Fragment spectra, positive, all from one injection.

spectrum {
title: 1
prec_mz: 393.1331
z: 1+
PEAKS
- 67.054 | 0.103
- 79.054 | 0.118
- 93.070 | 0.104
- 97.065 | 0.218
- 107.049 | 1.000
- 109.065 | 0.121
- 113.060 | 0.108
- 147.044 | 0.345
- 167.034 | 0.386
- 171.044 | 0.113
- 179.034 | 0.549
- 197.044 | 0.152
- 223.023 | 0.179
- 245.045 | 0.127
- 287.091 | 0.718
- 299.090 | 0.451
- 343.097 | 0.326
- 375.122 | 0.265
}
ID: Likely formula C23H20O6 ([M+H]+, ion C23H21O6+). It comes off at 5.5 min.
Chance of each structure for C23H20O6 [M+H]+: COc1cc(O)c(Cc2ccccc2O)c(O)c1C(=O)C=Cc1ccc(O)cc1 0.18 | Methylphelligrin B, COc1cc(O)c2c(c1Cc1ccccc1O)OC(c1ccc(O)cc1)CC2=O 0.07 | methylphelligrin A, COc1cc2c(c(O)c1Cc1ccccc1O)C(=O)CC(c1ccc(O)cc1)O2 0.03 | other 0.72
Peak assignments: 375.122 = C23H19O5+ | 343.097 = C22H15O4+ | 299.090 = C17H15O5+ | 287.091 = C16H15O5+ | 245.045 = C13H9O5+ | 223.023 = C10H7O6+ | 197.044 = C9H9O5+ | 179.034 = C9H7O4+ | 171.044 = C11H7O2+ | 167.034 = C8H7O4+ | 147.044 = C9H7O2+ | 113.060 = C6H9O2+ | 109.065 = C7H9O+ | 107.049 = C7H7O+ | 97.065 = C6H9O+ | 93.070 = C7H9+ | 79.054 = C6H7+ | 67.054 = C5H7+

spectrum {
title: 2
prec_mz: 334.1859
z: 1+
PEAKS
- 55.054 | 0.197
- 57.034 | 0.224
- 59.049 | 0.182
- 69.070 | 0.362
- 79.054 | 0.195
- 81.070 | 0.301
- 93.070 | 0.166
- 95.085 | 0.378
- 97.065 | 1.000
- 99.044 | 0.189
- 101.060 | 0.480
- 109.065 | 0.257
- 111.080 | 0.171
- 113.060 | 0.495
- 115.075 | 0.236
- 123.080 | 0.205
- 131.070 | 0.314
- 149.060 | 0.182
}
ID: Likely formula C15H24O7 ([M+NH4]+, ion C15H28NO7+). It comes off at 5.5 min.
Chance of each structure for C15H24O7 [M+NH4]+: CC1(C)OCC(C2OC(C)(C)OC2C2OC(C)(C)OC2=O)O1 0.11 | other 0.89
Peak assignments: 149.060 = C9H9O2+ | 131.070 = C6H11O3+ | 123.080 = C8H11O+ | 115.075 = C6H11O2+ | 113.060 = C6H9O2+ | 111.080 = C7H11O+ | 109.065 = C7H9O+ | 101.060 = C5H9O2+ | 99.044 = C5H7O2+ | 97.065 = C6H9O+ | 95.085 = C7H11+ | 93.070 = C7H9+ | 81.070 = C6H9+ | 79.054 = C6H7+ | 69.070 = C5H9+ | 59.049 = C3H7O+ | 57.034 = C3H5O+ | 55.054 = C4H7+

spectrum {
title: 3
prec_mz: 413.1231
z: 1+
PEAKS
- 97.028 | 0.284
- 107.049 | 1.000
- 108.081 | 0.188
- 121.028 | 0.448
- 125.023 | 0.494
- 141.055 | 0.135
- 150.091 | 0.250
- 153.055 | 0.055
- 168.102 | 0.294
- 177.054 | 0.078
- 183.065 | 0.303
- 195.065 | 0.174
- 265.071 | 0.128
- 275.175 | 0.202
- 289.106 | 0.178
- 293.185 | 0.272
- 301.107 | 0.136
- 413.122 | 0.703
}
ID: Likely formula C22H20O8 ([M+H]+, ion C22H21O8+). It comes off at 5.5 min.
Peak assignments: 413.122 = C22H21O8+ (precursor) | 301.107 = C17H17O5+ | 289.106 = C16H17O5+ | 265.071 = C13H13O6+ | 195.065 = C10H11O4+ | 183.065 = C9H11O4+ | 177.054 = C10H9O3+ | 153.055 = C8H9O3+ | 141.055 = C7H9O3+ | 125.023 = C6H5O3+ | 121.028 = C7H5O2+ | 107.049 = C7H7O+ | 97.028 = C5H5O2+

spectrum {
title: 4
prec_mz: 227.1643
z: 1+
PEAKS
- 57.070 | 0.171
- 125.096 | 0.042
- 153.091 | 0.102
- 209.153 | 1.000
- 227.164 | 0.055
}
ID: Ion formula C13H23O3+; adduct and structure open. It comes off at 5.5 min.
Peak assignments: 227.164 = C13H23O3+ (precursor) | 209.153 = C13H21O2+ | 153.091 = C9H13O2+ | 125.096 = C8H13O+ | 57.070 = C4H9+

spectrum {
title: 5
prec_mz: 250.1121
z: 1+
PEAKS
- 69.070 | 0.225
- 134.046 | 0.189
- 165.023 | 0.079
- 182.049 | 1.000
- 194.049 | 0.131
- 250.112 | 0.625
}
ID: Ion formula C11H16N5S+; adduct and structure open. Likely class: Imidazopyrimidines. It comes off at 5.5 min.
Peak assignments: 250.112 = C11H16N5S+ (precursor) | 194.049 = C7H8N5S+ | 182.049 = C6H8N5S+ | 165.023 = C6H5N4S+ | 134.046 = C5H4N5+ | 69.070 = C5H9+

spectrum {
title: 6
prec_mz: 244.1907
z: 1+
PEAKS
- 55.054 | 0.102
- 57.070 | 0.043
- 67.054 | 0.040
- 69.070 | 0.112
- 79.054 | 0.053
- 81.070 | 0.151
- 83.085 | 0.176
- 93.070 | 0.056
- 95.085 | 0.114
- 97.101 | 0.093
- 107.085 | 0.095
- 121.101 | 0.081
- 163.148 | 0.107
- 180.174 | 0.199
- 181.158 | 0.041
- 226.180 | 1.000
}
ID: Likely formula C13H25NO3 ([M+H]+, ion C13H26NO3+). Likely class: Fatty Acyls. It comes off at 5.6 min.
Chance of each structure for C13H25NO3 [M+H]+: 13-amino-13-oxotridecanoic acid, NC(=O)CCCCCCCCCCCC(=O)O (in silico) 0.21 | other 0.79
Peak assignments: 226.180 = C13H24NO2+ | 181.158 = C12H21O+ | 180.174 = C12H22N+ | 163.148 = C12H19+ | 121.101 = C9H13+ | 107.085 = C8H11+ | 97.101 = C7H13+ | 95.085 = C7H11+ | 93.070 = C7H9+ | 83.085 = C6H11+ | 81.070 = C6H9+ | 79.054 = C6H7+ | 69.070 = C5H9+ | 67.054 = C5H7+ | 57.070 = C4H9+ | 55.054 = C4H7+

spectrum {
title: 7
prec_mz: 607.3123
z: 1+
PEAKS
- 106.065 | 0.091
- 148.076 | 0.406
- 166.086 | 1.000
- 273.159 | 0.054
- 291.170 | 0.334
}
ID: Ion formula C33H43N4O7+; adduct and structure open. It comes off at 5.6 min.
Peak assignments: 291.170 = C16H23N2O3+ | 273.159 = C16H21N2O2+ | 166.086 = C9H12NO2+ | 148.076 = C9H10NO+ | 106.065 = C7H8N+

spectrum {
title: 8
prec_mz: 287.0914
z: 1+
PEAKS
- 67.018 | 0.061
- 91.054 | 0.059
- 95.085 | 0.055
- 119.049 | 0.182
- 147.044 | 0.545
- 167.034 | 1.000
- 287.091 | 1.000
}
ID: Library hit: Sakuranetin; C16H14O5; [M+H]+; COc1cc(O)c2c(c1)OC(c1ccc(O)cc1)CC2=O. It comes off at 5.6 min.
Peak assignments: 287.091 = C16H15O5+ (precursor) | 167.034 = C8H7O4+ | 147.044 = C9H7O2+ | 119.049 = C8H7O+ | 91.054 = C7H7+ benzyl/tropylium | 67.018 = C4H3O+

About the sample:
Organism: Mus musculus
Instrument: Q Exactive
Study design: Liver and fecal samples were collected from mice fed a low-protein diet or a balanced control diet across the lifespan. The study examines how protein undernutrition changes the fecal and liver metabolome.
Project: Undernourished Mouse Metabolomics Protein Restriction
